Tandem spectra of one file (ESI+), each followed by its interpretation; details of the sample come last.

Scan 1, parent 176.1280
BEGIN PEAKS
70.065   34 "C4H8N+"
87.044   36 "C4H7O2+ (C4H11NO lost)"
98.060   39 "C5H8NO+ (C3H10O2 lost)"
101.060   31 "C5H9O2+ (C3H9NO lost)"
112.076   15 "C6H10NO+ (C2H8O2 lost)"
116.070   49 "C5H10NO2+ (C3H8O lost)"
130.122   14 "C7H16NO+ (CH2O2 lost)"
131.019   15
140.107   36 "C8H14NO+ (2 H2O lost)"
176.128   100 "C8H18NO3+ (precursor)"
END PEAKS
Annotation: Ion C8H18NO3+, likely [M+H]+ of C8H17NO3; structure open. Confidence 0.96. RT = 21 s

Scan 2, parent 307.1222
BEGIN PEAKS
70.065   6 "C4H8N+"
84.081   57 "C5H10N+"
110.071   4 "C5H8N3+"
122.071   54 "C6H8N3+"
130.086   8 "C6H12NO2+"
132.084   99 "C6H14NS+"
133.087   7
144.048   46 "C6H10NOS+"
164.082   100 "C8H10N3O+"
272.112   4
END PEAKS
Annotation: Ion C14H19N4O2S+, likely [M]+ of C14H19N4O2S; structure open. Confidence 0.97. RT = 25 s.
Possible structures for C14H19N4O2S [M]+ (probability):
CC(=O)OCCc1sc[n+](Cc2cnc(C)nc2N)c1C, p=0.23
CC(=O)Nc1nc(C)ncc1C[n+]1csc(CCO)c1C (in silico), p=0.13
CC(=O)Nc1ccc(C[n+]2csc(CCO)c2C)c(N)n1, p=0.04
other, p=0.60

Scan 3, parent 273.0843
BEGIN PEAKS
70.065   10 "C4H8N+"
86.097   7
100.075   34 "C5H10NO+"
142.123   28
232.925   8
273.084   100 "C12H14N2NaO4+ (precursor)"
END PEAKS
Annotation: Composition C12H14N2NaO4+; not identified further. Another ion of the same compound would help confirm this. Confidence 0.91. RT = 77 s

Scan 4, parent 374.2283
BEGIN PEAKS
70.065   4 "C4H8N+"
86.096   100 "C5H12N+"
106.896   5
148.060   16 "C5H10NO4+"
199.180   27 "C11H23N2O+"
261.144   7 "C11H21N2O5+"
288.777   5
302.753   5
342.260   5
360.180   6
END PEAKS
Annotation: Ion C17H32N3O6+, likely [M+H]+ of C17H31N3O6; structure open. Confidence 0.97. RT = 82 s.
Possible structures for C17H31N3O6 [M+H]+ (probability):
Ile-Ile-Glu, CCC(C)C(N)C(=O)NC(C(=O)NC(CCC(=O)O)C(=O)O)C(C)CC, p=0.06
Leu-Leu-Glu, CC(C)CC(N)C(=O)NC(CC(C)C)C(=O)NC(CCC(=O)O)C(=O)O, p=0.06
Ile-Leu-Glu, CCC(C)C(N)C(=O)NC(CC(C)C)C(=O)NC(CCC(=O)O)C(=O)O, p=0.05
other, p=0.83

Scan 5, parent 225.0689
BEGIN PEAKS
53.075   3
64.936   3
84.081   5 "C5H10N+"
114.007   3
116.865   3
126.055   4 "C6H8NO2+ (C4H5NS lost)"
164.201   3
183.058   100 "C8H11N2OS+ (C2H2O lost)"
225.069   53 "C10H13N2O2S+ (precursor)"
END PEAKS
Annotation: Tentative composition C10H13N2O2S+. Confidence 0.69. RT = 130 s.
Possible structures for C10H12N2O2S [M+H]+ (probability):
CC(=O)Nc1nc2c(s1)C(=O)CC(C)C2, p=0.07
CC(=O)c1sc(N2C=COCC2)nc1C (in silico), p=0.04
CC(=O)Nc1nc2c(s1)C(=O)CCCC2, p=0.04
other, p=0.85

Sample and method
Species: Mus musculus
Acquired on: Q Exactive
Run details: strain: C57BL/6N; latitude and longitude as deposited: 42.06 N, 87.67 W; extract: methanol-water (1:1); sleep: sleep deprivation; time: pre sleep deprivation; treatment: MV; method: C18 reverse phase, positive mode, Q Exactive; material: stool
Project: ONR Primary - Stool
Repository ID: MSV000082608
